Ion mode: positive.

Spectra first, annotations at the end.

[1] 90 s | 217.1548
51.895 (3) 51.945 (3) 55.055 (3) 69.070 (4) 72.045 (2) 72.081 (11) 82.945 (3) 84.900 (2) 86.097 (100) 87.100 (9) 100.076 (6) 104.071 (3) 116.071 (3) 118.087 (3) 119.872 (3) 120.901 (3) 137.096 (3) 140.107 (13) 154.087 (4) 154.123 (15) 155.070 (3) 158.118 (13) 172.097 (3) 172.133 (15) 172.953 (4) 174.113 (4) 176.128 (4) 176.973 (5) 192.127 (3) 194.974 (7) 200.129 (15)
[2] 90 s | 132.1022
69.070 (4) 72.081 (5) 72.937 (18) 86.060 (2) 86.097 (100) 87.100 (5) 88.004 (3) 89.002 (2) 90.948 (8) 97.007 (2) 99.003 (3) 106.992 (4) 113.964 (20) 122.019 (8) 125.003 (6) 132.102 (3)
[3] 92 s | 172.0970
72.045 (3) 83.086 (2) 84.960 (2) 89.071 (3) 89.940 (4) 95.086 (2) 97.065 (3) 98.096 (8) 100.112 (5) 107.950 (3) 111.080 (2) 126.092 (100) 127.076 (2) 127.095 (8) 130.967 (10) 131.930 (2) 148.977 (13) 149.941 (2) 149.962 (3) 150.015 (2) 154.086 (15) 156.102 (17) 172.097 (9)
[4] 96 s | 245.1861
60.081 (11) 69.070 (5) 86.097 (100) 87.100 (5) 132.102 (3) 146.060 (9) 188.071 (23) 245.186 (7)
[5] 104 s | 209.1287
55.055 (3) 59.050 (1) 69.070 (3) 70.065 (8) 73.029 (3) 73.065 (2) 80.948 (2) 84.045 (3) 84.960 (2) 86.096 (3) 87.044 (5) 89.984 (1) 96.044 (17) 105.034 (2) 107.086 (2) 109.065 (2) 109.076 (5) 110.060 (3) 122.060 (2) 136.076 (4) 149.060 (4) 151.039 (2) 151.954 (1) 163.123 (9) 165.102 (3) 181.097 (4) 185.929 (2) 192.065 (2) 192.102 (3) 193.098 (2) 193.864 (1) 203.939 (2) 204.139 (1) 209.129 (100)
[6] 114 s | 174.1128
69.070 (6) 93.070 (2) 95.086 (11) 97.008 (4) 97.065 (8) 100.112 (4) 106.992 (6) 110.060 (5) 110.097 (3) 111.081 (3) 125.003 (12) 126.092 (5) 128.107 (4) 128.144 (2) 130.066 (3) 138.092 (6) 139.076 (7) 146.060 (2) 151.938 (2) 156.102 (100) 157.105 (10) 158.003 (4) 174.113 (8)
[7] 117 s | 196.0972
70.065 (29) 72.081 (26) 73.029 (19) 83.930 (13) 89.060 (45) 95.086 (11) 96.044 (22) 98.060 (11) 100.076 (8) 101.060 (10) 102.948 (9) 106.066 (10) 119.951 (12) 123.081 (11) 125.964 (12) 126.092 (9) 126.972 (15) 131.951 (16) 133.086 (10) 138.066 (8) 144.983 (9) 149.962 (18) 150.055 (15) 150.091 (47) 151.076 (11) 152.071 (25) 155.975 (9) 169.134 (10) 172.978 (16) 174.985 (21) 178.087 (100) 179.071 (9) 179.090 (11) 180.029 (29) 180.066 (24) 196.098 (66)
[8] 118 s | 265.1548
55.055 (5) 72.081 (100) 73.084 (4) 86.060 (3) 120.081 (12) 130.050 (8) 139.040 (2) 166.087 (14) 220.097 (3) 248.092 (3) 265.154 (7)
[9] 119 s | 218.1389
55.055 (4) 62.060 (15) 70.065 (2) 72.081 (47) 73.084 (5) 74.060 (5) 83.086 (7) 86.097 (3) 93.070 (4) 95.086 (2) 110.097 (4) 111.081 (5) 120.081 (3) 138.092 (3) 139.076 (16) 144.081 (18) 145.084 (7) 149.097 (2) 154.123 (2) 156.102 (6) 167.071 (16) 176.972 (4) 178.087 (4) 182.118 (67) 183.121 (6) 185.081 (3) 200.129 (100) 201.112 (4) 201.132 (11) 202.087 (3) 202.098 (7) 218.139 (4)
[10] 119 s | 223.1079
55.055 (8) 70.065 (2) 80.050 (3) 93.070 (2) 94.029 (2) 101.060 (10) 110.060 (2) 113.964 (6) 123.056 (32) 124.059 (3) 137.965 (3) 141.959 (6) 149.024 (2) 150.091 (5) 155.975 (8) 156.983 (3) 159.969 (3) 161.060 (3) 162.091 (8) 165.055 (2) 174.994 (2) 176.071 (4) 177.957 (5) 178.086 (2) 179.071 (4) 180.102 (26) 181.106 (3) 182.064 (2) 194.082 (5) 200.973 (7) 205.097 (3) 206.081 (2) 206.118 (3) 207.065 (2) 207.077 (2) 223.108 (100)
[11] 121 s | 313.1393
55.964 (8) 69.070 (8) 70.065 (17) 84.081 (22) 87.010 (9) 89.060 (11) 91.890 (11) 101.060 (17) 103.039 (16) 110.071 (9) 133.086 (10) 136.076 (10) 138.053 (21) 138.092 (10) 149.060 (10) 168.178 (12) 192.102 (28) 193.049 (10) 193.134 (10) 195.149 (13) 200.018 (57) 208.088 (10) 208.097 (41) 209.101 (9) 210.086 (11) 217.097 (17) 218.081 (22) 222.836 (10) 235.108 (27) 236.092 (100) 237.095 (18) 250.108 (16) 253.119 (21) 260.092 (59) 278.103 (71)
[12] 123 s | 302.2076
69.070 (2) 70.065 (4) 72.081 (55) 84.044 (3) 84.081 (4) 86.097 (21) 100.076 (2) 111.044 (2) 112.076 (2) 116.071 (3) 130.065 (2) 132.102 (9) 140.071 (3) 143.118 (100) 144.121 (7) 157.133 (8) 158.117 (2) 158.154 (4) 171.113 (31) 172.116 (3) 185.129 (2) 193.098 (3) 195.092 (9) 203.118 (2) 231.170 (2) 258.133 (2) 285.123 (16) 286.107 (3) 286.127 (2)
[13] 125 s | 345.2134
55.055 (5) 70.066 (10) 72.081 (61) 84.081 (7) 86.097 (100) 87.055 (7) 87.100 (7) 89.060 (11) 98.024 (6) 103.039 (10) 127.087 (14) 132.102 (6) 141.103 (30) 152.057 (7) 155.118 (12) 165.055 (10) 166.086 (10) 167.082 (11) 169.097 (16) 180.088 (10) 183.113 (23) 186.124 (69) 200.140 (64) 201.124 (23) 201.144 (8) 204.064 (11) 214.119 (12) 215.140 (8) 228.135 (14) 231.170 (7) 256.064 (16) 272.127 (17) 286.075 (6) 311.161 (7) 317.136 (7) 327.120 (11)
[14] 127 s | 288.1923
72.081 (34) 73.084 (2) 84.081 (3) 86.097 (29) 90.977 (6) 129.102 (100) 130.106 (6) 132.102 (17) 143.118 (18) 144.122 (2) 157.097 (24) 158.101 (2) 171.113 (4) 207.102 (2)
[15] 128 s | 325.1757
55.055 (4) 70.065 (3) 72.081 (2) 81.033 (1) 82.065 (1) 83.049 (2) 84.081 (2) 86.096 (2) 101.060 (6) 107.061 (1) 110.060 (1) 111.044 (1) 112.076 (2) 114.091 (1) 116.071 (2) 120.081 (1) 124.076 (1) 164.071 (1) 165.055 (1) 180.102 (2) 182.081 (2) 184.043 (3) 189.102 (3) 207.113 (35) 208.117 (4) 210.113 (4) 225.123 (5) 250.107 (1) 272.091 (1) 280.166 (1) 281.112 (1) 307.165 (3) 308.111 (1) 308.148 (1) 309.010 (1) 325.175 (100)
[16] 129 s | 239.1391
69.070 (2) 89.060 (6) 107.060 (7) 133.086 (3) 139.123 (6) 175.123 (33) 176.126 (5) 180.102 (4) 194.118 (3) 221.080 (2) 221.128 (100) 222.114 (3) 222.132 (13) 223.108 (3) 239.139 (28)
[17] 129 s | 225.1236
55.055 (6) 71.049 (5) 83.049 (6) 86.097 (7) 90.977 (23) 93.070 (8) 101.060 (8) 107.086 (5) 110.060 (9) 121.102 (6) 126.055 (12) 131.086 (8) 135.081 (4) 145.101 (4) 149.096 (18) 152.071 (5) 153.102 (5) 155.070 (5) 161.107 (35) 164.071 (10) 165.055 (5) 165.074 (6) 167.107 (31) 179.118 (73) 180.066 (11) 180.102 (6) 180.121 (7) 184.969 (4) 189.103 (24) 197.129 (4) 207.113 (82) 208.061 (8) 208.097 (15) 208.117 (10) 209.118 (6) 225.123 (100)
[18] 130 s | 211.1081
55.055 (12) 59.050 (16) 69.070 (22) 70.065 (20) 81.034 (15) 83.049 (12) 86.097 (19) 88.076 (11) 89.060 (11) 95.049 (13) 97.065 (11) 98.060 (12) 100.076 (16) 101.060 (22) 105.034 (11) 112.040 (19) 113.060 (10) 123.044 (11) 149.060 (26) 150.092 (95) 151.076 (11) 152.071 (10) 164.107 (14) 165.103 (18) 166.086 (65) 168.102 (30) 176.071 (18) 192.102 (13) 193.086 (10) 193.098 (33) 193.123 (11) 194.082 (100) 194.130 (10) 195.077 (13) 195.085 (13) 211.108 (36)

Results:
1 (217.1548): C10H21N2O3+; most likely C10H20N2O3 as [M+H]+. No structure assigned. Class: Carboxylic acids and derivatives.
Assigned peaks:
  69.070 C5H9+
  72.081 C4H10N+
  86.097 C5H12N+
  100.076 C5H10NO+
  140.107 C8H14NO+ (C2H7NO2 lost)
  154.123 C9H16NO+ (CH5NO2 lost)
  158.118 C8H16NO2+ (C2H5NO lost)
  172.133 C9H18NO2+ (CH3NO lost)
  200.129 C10H18NO3+ (NH3 lost)
2 (132.1022): Composition C6H14NO2+; not identified further. Possibly formed in the source.
Assigned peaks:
  72.081 C4H10N+ (C2H4O2 lost)
  86.097 C5H12N+ (CH2O2 lost)
  132.102 C6H14NO2+ (precursor)
3 (172.0970): C8H14NO3+; most likely C8H13NO3 as [M+H]+. No structure assigned.
Assigned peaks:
  98.096 C6H12N+ (C2H2O3 lost)
  100.112 C6H14N+ (C2O3 lost)
  126.092 C7H12NO+ (CH2O2 lost)
  154.086 C8H12NO2+ (H2O lost)
  172.097 C8H14NO3+ (precursor)
4 (245.1861): C12H25N2O3+; most likely C12H24N2O3 as [M+H]+. No structure assigned.
Assigned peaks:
  60.081 C3H10N+
  69.070 C5H9+
  86.097 C5H12N+
  245.186 C12H25N2O3+ (precursor)
5 (209.1287): Composition C11H17N2O2+; not identified further.
Assigned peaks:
  55.055 C4H7+
  59.050 C3H7O+
  69.070 C5H9+
  70.065 C4H8N+
  73.029 C3H5O2+
  73.065 C4H9O+
  84.045 C4H6NO+
  86.096 C5H12N+
  87.044 C4H7O2+
  96.044 C5H6NO+
  105.034 C7H5O+
  107.086 C8H11+
  109.065 C7H9O+
  109.076 C6H9N2+
  110.060 C6H8NO+ (C5H9NO lost)
  122.060 C7H8NO+ (C4H9NO lost)
  136.076 C8H10NO+ (C3H7NO lost)
  149.060 C9H9O2+ (C2H8N2 lost)
  163.123 C10H15N2+ (CH2O2 lost)
  165.102 C9H13N2O+ (C2H4O lost)
  181.097 C9H13N2O2+ (C2H4 lost)
  192.102 C11H14NO2+ (NH3 lost)
  193.098 C10H13N2O2+ (CH4 lost)
  209.129 C11H17N2O2+ (precursor)
6 (174.1128): C8H16NO3+; most likely C8H15NO3 as [M+H]+. No structure assigned.
Ranked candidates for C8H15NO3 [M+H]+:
  8-amino-3-oxooctanoic acid, NCCCCCC(=O)CC(=O)O: 0.10
  not listed: 0.90
Assigned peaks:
  69.070 C5H9+
  95.086 C7H11+ (CH5NO3 lost)
  97.065 C6H9O+ (C2H7NO2 lost)
  110.060 C6H8NO+ (C2H8O2 lost)
  126.092 C7H12NO+ (CH4O2 lost)
  138.092 C8H12NO+ (2 H2O lost)
  139.076 C8H11O2+ (H2O + NH3 lost)
  156.102 C8H14NO2+ (H2O lost)
  174.113 C8H16NO3+ (precursor)
7 (196.0972): Composition C10H14NO3+; not identified further.
Assigned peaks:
  70.065 C4H8N+
  72.081 C4H10N+
  73.029 C3H5O2+
  89.060 C4H9O2+
  95.086 C7H11+
  96.044 C5H6NO+
  98.060 C5H8NO+ (C5H6O2 lost)
  100.076 C5H10NO+ (C5H4O2 lost)
  101.060 C5H9O2+ (C5H5NO lost)
  106.066 C7H8N+ (C3H6O3 lost)
  123.081 C8H11O+ (C2H3NO2 lost)
  126.092 C7H12NO+ (C3H2O2 lost)
  150.055 C8H8NO2+ (C2H6O lost)
  150.091 C9H12NO+ (CH2O2 lost)
  151.076 C9H11O2+ (CH3NO lost)
  152.071 C8H10NO2+ (C2H4O lost)
  178.087 C10H12NO2+ (H2O lost)
  179.071 C10H11O3+ (NH3 lost)
  180.066 C9H10NO3+ (CH4 lost)
  196.098 C10H14NO3+ (precursor)
8 (265.1548): Valylphenylalanine, C14H20N2O3, [M+H]+, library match (level 2). SMILES CC(C)C(N)C(=O)NC(Cc1ccccc1)C(=O)O.
Assigned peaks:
  55.055 C4H7+
  72.081 C4H10N+ valine immonium
  120.081 C8H10N+ phenylalanine immonium
  166.087 C9H12NO2+ (piece *NC(Cc1ccccc1)C(=O)O)
  265.154 C14H21N2O3+ (precursor)
9 (218.1389): Composition C10H20NO4+; not identified further.
Assigned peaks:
  55.055 C4H7+
  62.060 C2H8NO+
  72.081 C4H10N+
  74.060 C3H8NO+
  83.086 C6H11+
  93.070 C7H9+
  111.081 C7H11O+
  139.076 C8H11O2+ (C2H9NO2 lost)
  156.102 C8H14NO2+ (C2H6O2 lost)
  182.118 C10H16NO2+ (2 H2O lost)
  200.129 C10H18NO3+ (H2O lost)
  201.112 C10H17O4+ (NH3 lost)
  218.139 C10H20NO4+ (precursor)
10 (223.1079): Composition C11H15N2O3+; not identified further.
Assigned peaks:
  55.055 C4H7+
  70.065 C4H8N+
  80.050 C5H6N+
  93.070 C7H9+
  94.029 C5H4NO+
  101.060 C5H9O2+
  110.060 C6H8NO+
  123.056 C6H7N2O+
  149.024 C8H5O3+ (C3H10N2 lost)
  150.091 C9H12NO+ (C2H3NO2 lost)
  161.060 C10H9O2+ (CH6N2O lost)
  162.091 C10H12NO+ (CH3NO2 lost)
  165.055 C9H9O3+ (C2H6N2 lost)
  176.071 C10H10NO2+ (CH5NO lost)
  178.086 C10H12NO2+ (CH3NO lost)
  179.071 C10H11O3+ (CH4N2 lost)
  180.102 C10H14NO2+ (HNCO lost)
  194.082 C10H12NO3+ (CH3N lost)
  205.097 C11H13N2O2+ (H2O lost)
  206.081 C11H12NO3+ (NH3 lost)
  207.077 C10H11N2O3+ (CH4 lost)
  223.108 C11H15N2O3+ (precursor)
11 (313.1393): Composition C14H21N2O6+; not identified further.
Assigned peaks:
  69.070 C5H9+
  70.065 C4H8N+
  84.081 C5H10N+
  89.060 C4H9O2+
  101.060 C5H9O2+
  103.039 C4H7O3+
  133.086 C6H13O3+
  136.076 C8H10NO+
  138.092 C8H12NO+
  149.060 C9H9O2+
  192.102 C11H14NO2+
  193.049 C10H9O4+
  193.134 C11H17N2O+
  195.149 C11H19N2O+
  208.097 C11H14NO3+
  217.097 C12H13N2O2+ (C2H8O4 lost)
  218.081 C12H12NO3+ (C2H9NO3 lost)
  235.108 C12H15N2O3+ (C2H6O3 lost)
  236.092 C12H14NO4+ (C2H7NO2 lost)
  250.108 C13H16NO4+ (CH5NO2 lost)
  253.119 C12H17N2O4+ (C2H4O2 lost)
  260.092 C14H14NO4+ (2 H2O + NH3 lost)
  278.103 C14H16NO5+ (H2O + NH3 lost)
12 (302.2076): C14H28N3O4+; most likely C14H27N3O4 as [M+H]+. No structure assigned.
Ranked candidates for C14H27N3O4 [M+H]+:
  Ala-Val-Ile, CCC(C)C(NC(=O)C(NC(=O)C(C)N)C(C)C)C(=O)O: 0.17
  Ala-Val-Leu, CC(C)CC(NC(=O)C(NC(=O)C(C)N)C(C)C)C(=O)O: 0.12
  not listed: 0.71
Assigned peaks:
  72.081 C4H10N+
  86.097 C5H12N+
  132.102 C6H14NO2+
  143.118 C7H15N2O+
  157.133 C8H17N2O+
  158.154 C9H20NO+
  171.113 C8H15N2O2+
13 (345.2134): C15H29N4O5+; most likely C15H28N4O5 as [M+H]+. No structure assigned.
Assigned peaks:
  55.055 C4H7+
  70.066 C4H8N+
  72.081 C4H10N+
  84.081 C5H10N+
  86.097 C5H12N+
  87.055 C3H7N2O+
  89.060 C4H9O2+
  98.024 C4H4NO2+
  103.039 C4H7O3+
  127.087 C6H11N2O+
  132.102 C6H14NO2+
  141.103 C7H13N2O+
  155.118 C8H15N2O+
  165.055 C9H9O3+
  166.086 C9H12NO2+
  167.082 C8H11N2O2+
  169.097 C8H13N2O2+
  183.113 C9H15N2O2+
  186.124 C8H16N3O2+
  200.140 C9H18N3O2+
  201.124 C9H17N2O3+
  214.119 C9H16N3O3+
  215.140 C10H19N2O3+
  228.135 C10H18N3O3+
  231.170 C11H23N2O3+
14 (288.1923): C13H26N3O4+; most likely C13H25N3O4 as [M+H]+. No structure assigned.
Ranked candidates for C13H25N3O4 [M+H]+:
  Gly-Val-Leu, CC(C)CC(NC(=O)C(NC(=O)CN)C(C)C)C(=O)O: 0.32
  Gly-Val-Ile, CCC(C)C(NC(=O)C(NC(=O)CN)C(C)C)C(=O)O: 0.07
  not listed: 0.61
Assigned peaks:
  72.081 C4H10N+
  86.097 C5H12N+
  129.102 C6H13N2O+
  132.102 C6H14NO2+
  143.118 C7H15N2O+
  157.097 C7H13N2O2+
  171.113 C8H15N2O2+
15 (325.1757): C16H25N2O5+; most likely C16H24N2O5 as [M+H]+. No structure assigned.
Assigned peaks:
  55.055 C4H7+
  70.065 C4H8N+
  72.081 C4H10N+
  81.033 C5H5O+
  83.049 C5H7O+
  84.081 C5H10N+
  86.096 C5H12N+
  101.060 C5H9O2+
  107.061 C6H7N2+
  112.076 C6H10NO+
  116.071 C5H10NO2+
  180.102 C10H14NO2+
  182.081 C9H12NO3+
  189.102 C11H13N2O+
  207.113 C11H15N2O2+
  210.113 C11H16NO3+
  225.123 C11H17N2O3+
  325.175 C16H25N2O5+ (precursor)
16 (239.1391): C12H19N2O3+; most likely C12H18N2O3 as [M+H]+. No structure assigned.
Assigned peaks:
  107.060 C6H7N2+
  139.123 C8H15N2+
  175.123 C11H15N2+ (CH2O2 + H2O lost)
  180.102 C10H14NO2+ (C2H5NO lost)
  221.128 C12H17N2O2+ (H2O lost)
  239.139 C12H19N2O3+ (precursor)
17 (225.1236): C11H17N2O3+; most likely C11H16N2O3 as [M+H]+. No structure assigned.
Assigned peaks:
  55.055 C4H7+
  71.049 C4H7O+
  83.049 C5H7O+
  86.097 C5H12N+
  93.070 C7H9+
  101.060 C5H9O2+
  107.086 C8H11+
  110.060 C6H8NO+
  121.102 C9H13+
  126.055 C6H8NO2+ (C5H9NO lost)
  131.086 C10H11+ (CH6N2O3 lost)
  135.081 C9H11O+ (C2H6N2O2 lost)
  149.096 C10H13O+ (CH4N2O2 lost)
  152.071 C8H10NO2+ (C3H7NO lost)
  153.102 C8H13N2O+ (C3H4O2 lost)
  155.070 C8H11O3+ (C3H6N2 lost)
  161.107 C10H13N2+ (CH2O2 + H2O lost)
  164.071 C9H10NO2+ (C2H7NO lost)
  165.055 C9H9O3+ (C2H8N2 lost)
  167.107 C10H15O2+ (CH2N2O lost)
  179.118 C10H15N2O+ (CH2O2 lost)
  180.066 C9H10NO3+ (C2H7N lost)
  180.102 C10H14NO2+ (CH3NO lost)
  189.103 C11H13N2O+ (2 H2O lost)
  197.129 C10H17N2O2+ (CO lost)
  207.113 C11H15N2O2+ (H2O lost)
  208.097 C11H14NO3+ (NH3 lost)
  225.123 C11H17N2O3+ (precursor)
18 (211.1081): Composition C10H15N2O3+; not identified further.
Assigned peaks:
  55.055 C4H7+
  59.050 C3H7O+
  69.070 C5H9+
  70.065 C4H8N+
  81.034 C5H5O+
  83.049 C5H7O+
  86.097 C5H12N+
  88.076 C4H10NO+
  89.060 C4H9O2+
  95.049 C6H7O+
  97.065 C6H9O+
  98.060 C5H8NO+
  100.076 C5H10NO+
  101.060 C5H9O2+
  105.034 C7H5O+
  112.040 C5H6NO2+ (C5H9NO lost)
  113.060 C6H9O2+ (C4H6N2O lost)
  123.044 C7H7O2+ (C3H8N2O lost)
  149.060 C9H9O2+ (CH6N2O lost)
  150.092 C9H12NO+ (CH3NO2 lost)
  151.076 C9H11O2+ (CH4N2O lost)
  152.071 C8H10NO2+ (C2H5NO lost)
  165.103 C9H13N2O+ (CH2O2 lost)
  166.086 C9H12NO2+ (CH3NO lost)
  168.102 C9H14NO2+ (HNCO lost)
  176.071 C10H10NO2+ (H2O + NH3 lost)
  193.098 C10H13N2O2+ (H2O lost)
  194.082 C10H12NO3+ (NH3 lost)
  195.077 C9H11N2O3+ (CH4 lost)
  211.108 C10H15N2O3+ (precursor)
